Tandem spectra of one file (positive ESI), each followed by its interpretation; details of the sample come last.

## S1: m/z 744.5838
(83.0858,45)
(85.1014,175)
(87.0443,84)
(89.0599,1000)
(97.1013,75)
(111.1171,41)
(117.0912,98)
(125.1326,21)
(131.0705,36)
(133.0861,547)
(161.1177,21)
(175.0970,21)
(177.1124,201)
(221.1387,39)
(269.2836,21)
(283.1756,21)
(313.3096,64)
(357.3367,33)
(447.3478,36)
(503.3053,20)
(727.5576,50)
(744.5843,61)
Peaks explained: 133.0861 C6H13O3+, 89.0599 C4H9O2+. C38H82NO12+; most likely C38H78O12 as [M+NH4]+. No structure assigned. Likely class: Organooxygen compounds. (p = 0.96). Eluted at 355 s.
Ranked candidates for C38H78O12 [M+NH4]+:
CCCCCCCCCCCCCCCCOCCOCCOCCOCCOCCOCCOCCOCCOCCOCCOCCO (0.44)
other (0.56)

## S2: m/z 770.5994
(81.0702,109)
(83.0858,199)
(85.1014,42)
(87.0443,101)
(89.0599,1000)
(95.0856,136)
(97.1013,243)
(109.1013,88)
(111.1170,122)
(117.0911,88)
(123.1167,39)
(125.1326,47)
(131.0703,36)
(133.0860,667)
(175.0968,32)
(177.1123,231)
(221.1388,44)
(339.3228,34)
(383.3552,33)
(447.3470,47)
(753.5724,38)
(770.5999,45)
Fragment formulas: 177.1123 C8H17O4+, 133.0860 C6H13O3+, 97.1013 C7H13+, 95.0856 C7H11+, 89.0599 C4H9O2+, 83.0858 C6H11+. C40H84NO12+; most likely C40H80O12 as [M+NH4]+. No structure assigned. (p = 0.98). Eluted at 357 s.
Ranked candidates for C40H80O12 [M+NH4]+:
CCCCCCCCC=CCCCCCCCCOCCOCCOCCOCCOCCOCCOCCOCCOCCOCCOCCO (in silico) (0.20)
other (0.80)

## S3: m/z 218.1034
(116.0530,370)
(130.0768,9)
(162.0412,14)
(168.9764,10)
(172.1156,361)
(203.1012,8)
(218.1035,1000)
Fragment formulas: 172.1156 C9H18NS+, 116.0530 C5H10NS+. Ion formula C10H20NS2+; adduct and structure open. (p = 0.99). Eluted at 358 s.

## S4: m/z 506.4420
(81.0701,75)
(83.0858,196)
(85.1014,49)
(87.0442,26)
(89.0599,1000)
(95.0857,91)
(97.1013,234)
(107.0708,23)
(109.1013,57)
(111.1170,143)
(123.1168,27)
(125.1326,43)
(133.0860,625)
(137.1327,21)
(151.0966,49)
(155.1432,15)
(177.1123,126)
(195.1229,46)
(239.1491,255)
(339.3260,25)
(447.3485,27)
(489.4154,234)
Main product ions: 489.4154 C28H57O6+, 239.1491 C10H23O6+, 97.1013 C7H13+. C28H60NO6+; most likely C28H56O6 as [M+NH4]+. No structure assigned. Likely class: Organooxygen compounds. (p = 0.98). Eluted at 360 s.
Ranked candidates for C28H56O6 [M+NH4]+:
CCCCCCCCC=CCCCCCCCCOCCOCCOCCOCCOCCO (0.49)
other (0.51)

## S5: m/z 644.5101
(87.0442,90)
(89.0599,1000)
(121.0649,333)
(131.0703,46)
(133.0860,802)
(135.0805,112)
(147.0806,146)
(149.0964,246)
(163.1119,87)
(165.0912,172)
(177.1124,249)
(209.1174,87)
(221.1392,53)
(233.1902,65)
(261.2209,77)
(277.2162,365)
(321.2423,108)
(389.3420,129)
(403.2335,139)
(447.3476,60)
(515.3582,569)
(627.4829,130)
Fragments: 515.3582 C28H51O8+, 277.2162 C18H29O2+, 165.0912 C10H13O2+, 149.0964 C10H13O+, 147.0806 C10H11O+, 121.0649 C8H9O+. C36H70NO8+; most likely C36H66O8 as [M+NH4]+. No structure assigned. Likely class: Benzene and substituted derivatives. (p = 0.99). Eluted at 360 s.
Ranked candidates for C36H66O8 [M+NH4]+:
CC(C)(C)CC(C)(C)c1ccc(OCCOCCOCCOCCOCCOCCOCCO)c(C(C)(C)CC(C)(C)C)c1 (in silico) (0.08)
CCCCCCCCOCCOCCOCCOCCOCCOCCOCCOc1ccc(CCCCCCCC)cc1 (0.04)
CCCCCCCCOCCOCCOCCOCCOCCOCCOCCOc1ccc(C(C)(C)CC(C)(C)C)cc1 (in silico) (0.03)
other (0.85)

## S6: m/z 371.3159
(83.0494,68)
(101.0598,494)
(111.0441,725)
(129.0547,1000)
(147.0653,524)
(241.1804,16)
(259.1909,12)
Assigned ions: 147.0653 C6H11O4+, 129.0547 C6H9O3+, 111.0441 C6H7O2+, 101.0598 C5H9O2+. C22H42O4, seen as [M+H]+. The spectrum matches Di(2-ethylhexyl) adipate, CCCCC(CC)COC(=O)CCCCC(=O)OCC(CC)CCCC (MSI level 2). (Lipids and lipid-like molecules > Fatty Acyls). Eluted at 360 s.

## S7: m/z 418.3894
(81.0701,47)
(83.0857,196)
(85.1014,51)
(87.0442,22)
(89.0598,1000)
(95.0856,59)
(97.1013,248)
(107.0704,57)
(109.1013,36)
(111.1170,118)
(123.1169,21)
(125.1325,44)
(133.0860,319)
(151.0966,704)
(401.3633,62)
Assigned ions: 151.0966 C6H15O4+, 111.1170 C8H15+, 97.1013 C7H13+, 83.0857 C6H11+. C24H52NO4+; most likely C24H48O4 as [M+NH4]+. No structure assigned. Likely class: Organooxygen compounds. (p = 0.98). Eluted at 360 s.
Ranked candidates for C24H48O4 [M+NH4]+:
2-[2-[2-[(Z)-octadec-9-enoxy]ethoxy]ethoxy]ethanol, CCCCCCCCC=CCCCCCCCCOCCOCCOCCO (0.44)
other (0.56)

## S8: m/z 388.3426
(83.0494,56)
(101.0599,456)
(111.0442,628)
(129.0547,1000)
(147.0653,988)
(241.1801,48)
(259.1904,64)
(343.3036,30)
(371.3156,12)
Fragments: 147.0653 C6H11O4+, 129.0547 C6H9O3+. Ion formula C22H46NO4+; adduct and structure open. Likely class: Fatty Acyls. (p = 1.00). Eluted at 361 s.

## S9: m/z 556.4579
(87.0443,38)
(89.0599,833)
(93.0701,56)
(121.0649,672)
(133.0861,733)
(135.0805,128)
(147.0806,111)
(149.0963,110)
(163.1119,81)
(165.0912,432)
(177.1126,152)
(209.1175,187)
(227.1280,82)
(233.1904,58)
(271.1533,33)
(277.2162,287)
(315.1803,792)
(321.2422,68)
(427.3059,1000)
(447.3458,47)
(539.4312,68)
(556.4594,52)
Fragment formulas: 427.3059 C24H43O6+, 315.1803 C16H27O6+, 277.2162 C18H29O2+, 209.1175 C12H17O3+, 165.0912 C10H13O2+, 121.0649 C8H9O+. C32H62NO6+; most likely C32H58O6 as [M+NH4]+. No structure assigned. (p = 0.99). Eluted at 362 s.
Ranked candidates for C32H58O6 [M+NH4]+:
CC(C)(C)CC(C)(C)c1ccc(OCCOCCOCCOCCOCCO)c(C(C)(C)CC(C)(C)C)c1 (in silico) (0.06)
CCCCCCCCOCCOCCOCCOCCOCCOc1ccc(C(C)(C)CC(C)(C)C)cc1 (in silico) (0.05)
other (0.89)

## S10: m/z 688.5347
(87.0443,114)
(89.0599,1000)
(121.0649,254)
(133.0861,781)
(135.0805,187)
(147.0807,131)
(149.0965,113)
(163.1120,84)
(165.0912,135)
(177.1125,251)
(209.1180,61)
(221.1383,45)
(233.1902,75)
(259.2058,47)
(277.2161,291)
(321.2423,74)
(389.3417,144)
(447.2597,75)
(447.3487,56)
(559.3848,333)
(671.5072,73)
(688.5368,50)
Main product ions: 559.3848 C30H55O9+, 277.2161 C18H29O2+, 165.0912 C10H13O2+, 147.0807 C10H11O+, 135.0805 C9H11O+, 121.0649 C8H9O+. C38H74NO9+; most likely C38H70O9 as [M+NH4]+. No structure assigned. (p = 0.94). Eluted at 362 s.
Ranked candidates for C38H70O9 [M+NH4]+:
CCCCCCCCOCCOCCOCCOCCOCCOCCOCCOCCOc1ccc(CCCCCCCC)cc1 (0.07)
CC(C)(C)CC(C)(C)c1ccc(OCCOCCOCCOCCOCCOCCOCCOCCO)c(C(C)(C)CC(C)(C)C)c1 (in silico) (0.05)
other (0.88)

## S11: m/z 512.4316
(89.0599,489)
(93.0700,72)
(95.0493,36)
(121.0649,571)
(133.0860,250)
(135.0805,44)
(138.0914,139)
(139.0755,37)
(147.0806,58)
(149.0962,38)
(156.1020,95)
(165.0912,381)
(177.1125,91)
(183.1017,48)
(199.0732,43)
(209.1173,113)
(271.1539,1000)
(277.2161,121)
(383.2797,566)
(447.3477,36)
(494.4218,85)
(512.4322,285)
Assigned ions: 271.1539 C14H23O5+, 121.0649 C8H9O+. C30H58NO5+; most likely C30H54O5 as [M+NH4]+. No structure assigned. (p = 0.98). Eluted at 362 s.

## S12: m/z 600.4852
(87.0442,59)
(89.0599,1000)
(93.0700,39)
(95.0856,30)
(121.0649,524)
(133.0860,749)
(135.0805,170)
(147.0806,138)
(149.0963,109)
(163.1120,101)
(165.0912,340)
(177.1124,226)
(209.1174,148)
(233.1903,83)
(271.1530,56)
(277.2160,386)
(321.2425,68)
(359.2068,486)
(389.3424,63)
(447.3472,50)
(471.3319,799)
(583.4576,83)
Assigned ions: 471.3319 C26H47O7+, 359.2068 C18H31O7+, 121.0649 C8H9O+. C34H66NO7+; most likely C34H62O7 as [M+NH4]+. No structure assigned. Likely class: Benzene and substituted derivatives. (p = 0.99). Eluted at 362 s.
Ranked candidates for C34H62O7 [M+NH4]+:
CC(C)(C)CC(C)(C)c1ccc(OCCOCCOCCOCCOCCOCCO)c(C(C)(C)CC(C)(C)C)c1 (in silico) (0.06)
CCCCCCCCOCCOCCOCCOCCOCCOCCOc1ccc(C(C)(C)CC(C)(C)C)cc1 (in silico) (0.05)
other (0.89)

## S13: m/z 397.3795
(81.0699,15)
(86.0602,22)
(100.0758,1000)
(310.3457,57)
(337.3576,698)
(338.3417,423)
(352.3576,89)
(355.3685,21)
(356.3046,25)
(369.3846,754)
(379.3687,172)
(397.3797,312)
C24H49N2O2+; most likely C24H48N2O2 as [M+H]+. No structure assigned. Likely class: Carboxylic acids and derivatives. (p = 0.82). Eluted at 362 s.

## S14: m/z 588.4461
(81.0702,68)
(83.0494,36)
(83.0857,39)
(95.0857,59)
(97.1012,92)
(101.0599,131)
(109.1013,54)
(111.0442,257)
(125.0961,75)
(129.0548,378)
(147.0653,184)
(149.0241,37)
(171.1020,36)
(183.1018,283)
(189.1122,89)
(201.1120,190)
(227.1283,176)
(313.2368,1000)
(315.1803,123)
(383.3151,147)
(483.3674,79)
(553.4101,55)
Peaks explained: 313.2368 C18H33O4+, 183.1018 C10H15O3+, 129.0548 C6H9O3+, 111.0442 C6H7O2+. C32H62NO8+; most likely C32H58O8 as [M+NH4]+. No structure assigned. (p = 0.92). Eluted at 364 s.

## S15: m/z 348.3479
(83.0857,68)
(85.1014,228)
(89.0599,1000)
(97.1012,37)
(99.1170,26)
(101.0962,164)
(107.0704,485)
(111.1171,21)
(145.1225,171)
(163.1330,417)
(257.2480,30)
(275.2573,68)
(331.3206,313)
Fragment formulas: 331.3206 C20H43O3+, 163.1330 C8H19O3+, 107.0704 C4H11O3+, 85.1014 C6H13+. C20H46NO3+; most likely C20H42O3 as [M+NH4]+. No structure assigned. Likely class: Organooxygen compounds. (p = 0.94). Eluted at 365 s.
Ranked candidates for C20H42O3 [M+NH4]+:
1-[2-(2-butoxyethoxy)ethoxy]dodecane, CCCCCCCCCCCCOCCOCCOCCCC (0.44)
other (0.56)

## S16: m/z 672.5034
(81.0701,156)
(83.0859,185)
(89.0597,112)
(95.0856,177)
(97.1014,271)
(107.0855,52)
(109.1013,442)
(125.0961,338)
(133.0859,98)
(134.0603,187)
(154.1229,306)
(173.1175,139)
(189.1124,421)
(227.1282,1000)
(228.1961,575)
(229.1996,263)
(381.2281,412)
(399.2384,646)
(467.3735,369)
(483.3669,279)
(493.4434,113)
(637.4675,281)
Fragments: 399.2384 C21H35O7+, 228.1961 C13H26NO2+, 227.1282 C12H19O4+, 109.1013 C8H13+. Ion formula C37H70NO9+; adduct and structure open. Likely class: Glycerolipids. (p = 0.97). Eluted at 366 s.

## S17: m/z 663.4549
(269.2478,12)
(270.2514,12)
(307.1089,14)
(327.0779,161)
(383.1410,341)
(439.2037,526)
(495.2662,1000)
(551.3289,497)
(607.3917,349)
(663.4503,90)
Peaks explained: 495.2662 C30H40O4P+, 439.2037 C26H32O4P+. [M+H]+ of Tris(2,4-di-tert-butylphenyl)phosphate (C42H63O4P); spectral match. CC(C)(C)c1ccc(OP(=O)(Oc2ccc(C(C)(C)C)cc2C(C)(C)C)Oc2ccc(C(C)(C)C)cc2C(C)(C)C)c(C(C)(C)C)c1. Belongs to Organic acids and derivatives / Organic phosphoric acids and derivatives. Eluted at 366 s.

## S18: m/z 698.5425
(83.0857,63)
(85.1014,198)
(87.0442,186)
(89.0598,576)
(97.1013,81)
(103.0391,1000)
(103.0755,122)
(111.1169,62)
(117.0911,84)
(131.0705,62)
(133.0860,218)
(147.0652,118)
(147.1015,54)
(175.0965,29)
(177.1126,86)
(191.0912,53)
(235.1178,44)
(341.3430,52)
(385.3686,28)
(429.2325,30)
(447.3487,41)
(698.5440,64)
Assigned ions: 133.0860 C6H13O3+, 103.0755 C5H11O2+, 103.0391 C4H7O3+, 89.0598 C4H9O2+, 87.0442 C4H7O2+, 85.1014 C6H13+. C36H76NO11+; most likely C36H72O11 as [M+NH4]+. No structure assigned. Likely class: Carboxylic acids and derivatives. (p = 0.99). Eluted at 367 s.
Ranked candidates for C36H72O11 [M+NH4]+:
CCCCCCCCCCCCCCCCCCOCCOCCOCCOCCOCCOCCOCCOCCOCC(=O)O (0.49)
other (0.51)

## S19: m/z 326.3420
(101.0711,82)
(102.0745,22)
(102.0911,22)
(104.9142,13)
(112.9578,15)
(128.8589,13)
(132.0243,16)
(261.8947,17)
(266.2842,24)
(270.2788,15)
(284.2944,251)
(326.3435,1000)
Assigned ions: 284.2944 C18H38NO+, 270.2788 C17H36NO+, 266.2842 C18H36N+, 102.0911 C5H12NO+. Ion formula C21H44NO+; adduct and structure open. (p = 0.96). Eluted at 368 s.
Ranked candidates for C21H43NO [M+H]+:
16-methyl-N-propan-2-ylheptadecanamide, CC(C)CCCCCCCCCCCCCCC(=O)NC(C)C (0.12)
N-propan-2-yloctadecanamide, CCCCCCCCCCCCCCCCCC(=O)NC(C)C (0.07)
other (0.81)

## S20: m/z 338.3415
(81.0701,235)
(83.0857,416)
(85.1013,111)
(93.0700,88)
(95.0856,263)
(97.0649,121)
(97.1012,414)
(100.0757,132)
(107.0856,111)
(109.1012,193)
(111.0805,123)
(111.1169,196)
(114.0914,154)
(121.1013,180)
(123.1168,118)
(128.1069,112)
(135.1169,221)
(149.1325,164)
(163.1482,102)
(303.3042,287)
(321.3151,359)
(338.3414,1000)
Assigned ions: 321.3151 C22H41O+, 303.3042 C22H39+, 97.1012 C7H13+, 83.0857 C6H11+. C22H44NO+; most likely C22H43NO as [M+H]+. No structure assigned. Likely class: Fatty Acyls. (p = 0.97). Eluted at 372 s.

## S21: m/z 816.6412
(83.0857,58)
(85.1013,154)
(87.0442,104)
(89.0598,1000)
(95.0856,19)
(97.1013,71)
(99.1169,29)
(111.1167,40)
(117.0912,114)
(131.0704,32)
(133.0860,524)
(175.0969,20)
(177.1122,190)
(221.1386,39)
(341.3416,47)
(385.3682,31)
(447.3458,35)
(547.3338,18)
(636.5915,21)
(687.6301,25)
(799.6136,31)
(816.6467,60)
Main product ions: 133.0860 C6H13O3+, 89.0598 C4H9O2+. C42H90NO13+; most likely C42H86O13 as [M+NH4]+. No structure assigned. Likely class: Organooxygen compounds. (p = 0.97). Eluted at 373 s.
Ranked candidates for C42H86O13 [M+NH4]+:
CCCCCCCCCCCCCCCCCCOCCOCCOCCOCCOCCOCCOCCOCCOCCOCCOCCOCCO (0.30)
other (0.70)

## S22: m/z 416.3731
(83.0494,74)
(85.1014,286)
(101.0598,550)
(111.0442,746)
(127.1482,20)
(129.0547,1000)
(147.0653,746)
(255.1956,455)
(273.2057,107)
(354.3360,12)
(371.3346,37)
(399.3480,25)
Fragments: 147.0653 C6H11O4+, 129.0547 C6H9O3+, 111.0442 C6H7O2+. Ion formula C24H50NO4+; adduct and structure open. Likely class: Fatty Acyls. (p = 1.00). Eluted at 374 s.

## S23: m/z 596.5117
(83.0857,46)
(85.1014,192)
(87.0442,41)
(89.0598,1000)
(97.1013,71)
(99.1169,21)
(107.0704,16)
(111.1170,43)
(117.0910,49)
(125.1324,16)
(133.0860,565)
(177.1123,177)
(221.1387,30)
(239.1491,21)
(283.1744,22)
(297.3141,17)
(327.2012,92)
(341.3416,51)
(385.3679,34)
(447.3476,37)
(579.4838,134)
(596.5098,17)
Peaks explained: 579.4838 C32H67O8+, 85.1014 C6H13+. C32H70NO8+; most likely C32H66O8 as [M+NH4]+. No structure assigned. Likely class: Organooxygen compounds. (p = 0.96). Eluted at 374 s.
Ranked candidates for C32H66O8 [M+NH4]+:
CCCCCCCCCCCCCCCCCCOCCOCCOCCOCCOCCOCCOCCO (0.51)
other (0.49)

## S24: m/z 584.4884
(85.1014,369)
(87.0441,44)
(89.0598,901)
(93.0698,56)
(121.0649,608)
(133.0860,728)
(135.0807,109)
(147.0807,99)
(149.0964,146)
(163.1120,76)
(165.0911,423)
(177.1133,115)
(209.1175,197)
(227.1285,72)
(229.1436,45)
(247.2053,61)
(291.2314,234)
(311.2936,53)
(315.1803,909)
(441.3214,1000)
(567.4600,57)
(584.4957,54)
Fragment formulas: 441.3214 C25H45O6+, 315.1803 C16H27O6+, 165.0911 C10H13O2+, 121.0649 C8H9O+. C34H66NO6+; most likely C34H62O6 as [M+NH4]+. No structure assigned. (p = 0.93). Eluted at 375 s.

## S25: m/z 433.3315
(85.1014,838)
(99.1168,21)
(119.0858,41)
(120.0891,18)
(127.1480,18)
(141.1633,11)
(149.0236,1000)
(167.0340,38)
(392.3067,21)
Assigned ions: 149.0236 C8H5O3+, 119.0858 C9H11+, 85.1014 C6H13+. C27H45O4+; most likely C27H44O4 as [M+H]+. No structure assigned. (p = 0.97). Eluted at 377 s.

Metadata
Species: Amycolatopsis
Instrument: Q-Exactive
Preparation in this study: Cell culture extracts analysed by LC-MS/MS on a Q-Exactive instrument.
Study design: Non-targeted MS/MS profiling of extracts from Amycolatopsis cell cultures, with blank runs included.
Material: cell culture extract
Method: Q-Exactive LC-MS/MS
Data set: Amycolatopsis Extracts
Keywords: Amycolatopsis, LC-MS/MS, extracts
Accession: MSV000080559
